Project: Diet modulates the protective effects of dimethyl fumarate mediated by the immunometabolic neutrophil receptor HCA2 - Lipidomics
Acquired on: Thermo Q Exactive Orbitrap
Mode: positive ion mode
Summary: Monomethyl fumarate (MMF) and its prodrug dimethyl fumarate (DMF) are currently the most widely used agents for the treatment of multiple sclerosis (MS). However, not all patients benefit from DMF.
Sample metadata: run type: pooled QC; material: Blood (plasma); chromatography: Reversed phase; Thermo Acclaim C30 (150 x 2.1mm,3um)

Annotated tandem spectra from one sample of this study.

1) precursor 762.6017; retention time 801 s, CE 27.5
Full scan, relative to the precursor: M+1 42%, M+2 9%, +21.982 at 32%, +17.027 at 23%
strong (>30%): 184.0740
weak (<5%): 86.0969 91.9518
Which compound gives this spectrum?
PC 34:0, C42H84NO8P, [M+H]+; phosphatidylcholine by its class-specific fragments. Only the total of carbons and double bonds is known.

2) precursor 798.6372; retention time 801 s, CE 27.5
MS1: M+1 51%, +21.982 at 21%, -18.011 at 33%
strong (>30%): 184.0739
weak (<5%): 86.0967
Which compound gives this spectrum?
ether phosphatidylcholine; PC O-38:3; C46H88NO7P; [M+H]+. Only the total of carbons and double bonds is known.

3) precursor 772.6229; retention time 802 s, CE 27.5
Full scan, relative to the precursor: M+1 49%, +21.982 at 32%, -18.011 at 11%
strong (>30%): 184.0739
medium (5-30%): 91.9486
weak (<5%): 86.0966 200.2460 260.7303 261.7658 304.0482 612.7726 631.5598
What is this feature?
[M+H]+ of PC O-36:2, C44H86NO7P (rule-based lipid annotation). Sum composition; the individual chains are not resolved.

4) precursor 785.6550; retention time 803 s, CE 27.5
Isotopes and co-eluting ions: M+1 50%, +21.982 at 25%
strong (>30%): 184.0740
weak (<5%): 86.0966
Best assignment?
SM 40:2;O2, C45H89N2O6P, [M+H]+; sphingomyelin by its class-specific fragments.

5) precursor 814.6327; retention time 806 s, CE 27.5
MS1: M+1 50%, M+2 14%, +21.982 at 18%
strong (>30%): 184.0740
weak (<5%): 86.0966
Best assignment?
Peaks explained: 184.0740 C5H15NO4P+, 86.0966 C5H12N+. C46H89NO8P+; most likely C46H88NO8P as [M+H]+. No structure assigned. Likely class: Glycerophospholipids.

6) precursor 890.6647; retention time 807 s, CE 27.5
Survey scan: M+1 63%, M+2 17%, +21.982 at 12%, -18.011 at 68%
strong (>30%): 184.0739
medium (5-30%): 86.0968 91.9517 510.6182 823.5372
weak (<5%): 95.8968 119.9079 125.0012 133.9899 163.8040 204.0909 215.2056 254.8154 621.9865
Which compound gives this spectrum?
Fragments: 184.0739 C5H15NO4P+, 86.0968 C5H12N+. phosphatidylcholine; PC 44:6; C52H92NO8P; [M+H]+. Sum composition; the individual chains are not resolved.

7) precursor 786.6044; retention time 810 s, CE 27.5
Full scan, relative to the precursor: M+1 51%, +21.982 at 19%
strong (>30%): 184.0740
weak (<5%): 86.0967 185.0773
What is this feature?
Fragments are those of a phosphatidylcholine. Mass fits PC 36:2, C44H84NO8P, as [M+H]+. Sum composition; the individual chains are not resolved.

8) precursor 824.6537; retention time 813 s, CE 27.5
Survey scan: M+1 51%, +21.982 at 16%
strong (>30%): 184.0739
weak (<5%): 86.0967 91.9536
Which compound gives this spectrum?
Level 3: PC O-40:4 | C48H90NO7P | [M+H]+.

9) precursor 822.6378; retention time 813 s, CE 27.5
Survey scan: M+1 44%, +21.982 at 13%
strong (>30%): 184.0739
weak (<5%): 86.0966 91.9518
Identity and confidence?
Level 3: PC O-40:5 | C48H88NO7P | [M+H]+.

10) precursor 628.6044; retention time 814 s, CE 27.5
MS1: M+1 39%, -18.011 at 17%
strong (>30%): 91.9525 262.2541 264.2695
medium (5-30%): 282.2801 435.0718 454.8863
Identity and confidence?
Main product ions: 282.2801 C18H36NO+, 264.2695 C18H34N+, 262.2541 C18H32N+. Level 3: Cer 42:3;O2 | C42H79NO3 | [M+H-H2O]+.

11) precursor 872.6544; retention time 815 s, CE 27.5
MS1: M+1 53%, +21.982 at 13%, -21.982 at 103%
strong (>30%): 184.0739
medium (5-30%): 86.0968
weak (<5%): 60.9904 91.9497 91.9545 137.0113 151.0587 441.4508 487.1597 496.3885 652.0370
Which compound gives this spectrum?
Assigned ions: 184.0739 C5H15NO4P+, 86.0968 C5H12N+. Level 3: PC O-44:8 | C52H90NO7P | [M+H]+.

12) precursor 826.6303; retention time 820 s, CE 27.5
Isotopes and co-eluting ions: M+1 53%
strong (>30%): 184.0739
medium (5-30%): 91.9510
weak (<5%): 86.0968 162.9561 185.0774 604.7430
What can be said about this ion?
Fragment formulas: 184.0739 C5H15NO4P+, 86.0968 C5H12N+. The ion is best explained as C47H89NO8P+.

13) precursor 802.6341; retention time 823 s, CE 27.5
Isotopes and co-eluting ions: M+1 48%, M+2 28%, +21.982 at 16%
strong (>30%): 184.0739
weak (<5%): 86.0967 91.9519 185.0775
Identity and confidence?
Assigned ions: 184.0739 C5H15NO4P+, 86.0967 C5H12N+. Fragments are those of a phosphatidylcholine. Mass fits PC 37:1, C45H88NO8P, as [M+H]+.

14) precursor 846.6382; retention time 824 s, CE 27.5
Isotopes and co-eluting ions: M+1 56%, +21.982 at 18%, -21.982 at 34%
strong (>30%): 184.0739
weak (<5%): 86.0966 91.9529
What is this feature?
Fragments: 184.0739 C5H15NO4P+, 86.0966 C5H12N+. Level 3: PC O-42:7 | C50H88NO7P | [M+H]+. Sum composition; the individual chains are not resolved.

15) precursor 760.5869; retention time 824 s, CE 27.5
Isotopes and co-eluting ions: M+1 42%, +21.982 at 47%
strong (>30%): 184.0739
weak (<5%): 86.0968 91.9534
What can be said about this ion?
Lipid: PC 34:1 (C42H82NO8P, [M+H]+). Only the total of carbons and double bonds is known.

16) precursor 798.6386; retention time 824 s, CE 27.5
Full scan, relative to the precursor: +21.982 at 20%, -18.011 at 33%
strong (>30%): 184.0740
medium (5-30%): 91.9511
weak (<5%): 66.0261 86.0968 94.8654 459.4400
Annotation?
[M+H]+ of PC O-38:3, C46H88NO7P (rule-based lipid annotation).

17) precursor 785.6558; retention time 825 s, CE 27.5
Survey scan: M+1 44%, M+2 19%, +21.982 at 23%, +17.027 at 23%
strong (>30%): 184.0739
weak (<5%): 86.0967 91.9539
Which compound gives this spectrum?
Fragment formulas: 184.0739 C5H15NO4P+, 86.0967 C5H12N+. sphingomyelin; SM 40:2;O2; C45H89N2O6P; [M+H]+.

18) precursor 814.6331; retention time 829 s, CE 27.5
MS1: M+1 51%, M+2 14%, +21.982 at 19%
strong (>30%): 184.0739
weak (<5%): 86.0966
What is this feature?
C46H89NO8P+; most likely C46H88NO8P as [M+H]+. No structure assigned. Likely class: Glycerophospholipids.

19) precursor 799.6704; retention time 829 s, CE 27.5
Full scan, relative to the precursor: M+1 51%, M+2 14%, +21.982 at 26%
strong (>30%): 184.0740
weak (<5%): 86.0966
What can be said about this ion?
[M+H]+ of SM 41:2;O2, C46H91N2O6P.

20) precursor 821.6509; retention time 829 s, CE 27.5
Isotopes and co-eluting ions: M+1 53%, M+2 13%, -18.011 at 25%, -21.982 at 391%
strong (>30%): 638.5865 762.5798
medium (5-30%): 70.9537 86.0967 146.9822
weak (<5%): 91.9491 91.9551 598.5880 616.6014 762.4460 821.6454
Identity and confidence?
Peaks explained: 762.5798 C43H82NNaO6P+, 86.0967 C5H12N+. [M+Na]+ of SM 41:2;O2, C46H91N2O6P.

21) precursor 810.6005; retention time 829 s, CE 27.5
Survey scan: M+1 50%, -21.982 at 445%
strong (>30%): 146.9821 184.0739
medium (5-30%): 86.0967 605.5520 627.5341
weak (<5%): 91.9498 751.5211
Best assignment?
Main product ions: 751.5211 C41H77NaO8P+, 146.9821 C2H5NaO4P+, 86.0967 C5H12N+. Ion formula C44H86NNaO8P+; adduct and structure open. Likely class: Glycerophospholipids.

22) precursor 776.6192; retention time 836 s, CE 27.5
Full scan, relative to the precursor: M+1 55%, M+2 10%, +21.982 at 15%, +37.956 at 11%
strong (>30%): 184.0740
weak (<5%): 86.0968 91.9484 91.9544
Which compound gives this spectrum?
[M+H]+ of PC 35:0, C43H86NO8P (rule-based lipid annotation).

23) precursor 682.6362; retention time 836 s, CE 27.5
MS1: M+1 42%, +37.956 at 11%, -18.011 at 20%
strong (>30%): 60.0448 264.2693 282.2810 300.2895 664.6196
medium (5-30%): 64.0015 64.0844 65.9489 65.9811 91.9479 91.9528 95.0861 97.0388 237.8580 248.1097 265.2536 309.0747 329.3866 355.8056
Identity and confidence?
C42H84NO5+; most likely C42H83NO5 as [M+H]+. No structure assigned. Likely class: Sphingolipids.

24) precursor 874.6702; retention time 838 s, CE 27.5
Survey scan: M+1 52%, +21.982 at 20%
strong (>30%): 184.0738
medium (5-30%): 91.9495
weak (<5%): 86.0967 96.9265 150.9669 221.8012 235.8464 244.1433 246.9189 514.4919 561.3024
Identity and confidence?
Fragments: 184.0738 C5H15NO4P+, 86.0967 C5H12N+. Level 3: PC O-44:7 | C52H92NO7P | [M+H]+.

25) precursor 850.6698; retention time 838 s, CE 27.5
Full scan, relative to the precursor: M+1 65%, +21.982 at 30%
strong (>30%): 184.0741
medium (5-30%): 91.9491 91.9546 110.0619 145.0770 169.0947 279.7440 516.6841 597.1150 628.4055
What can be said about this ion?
Lipid: PC O-42:5 (C50H92NO7P, [M+H]+). Only the total of carbons and double bonds is known.
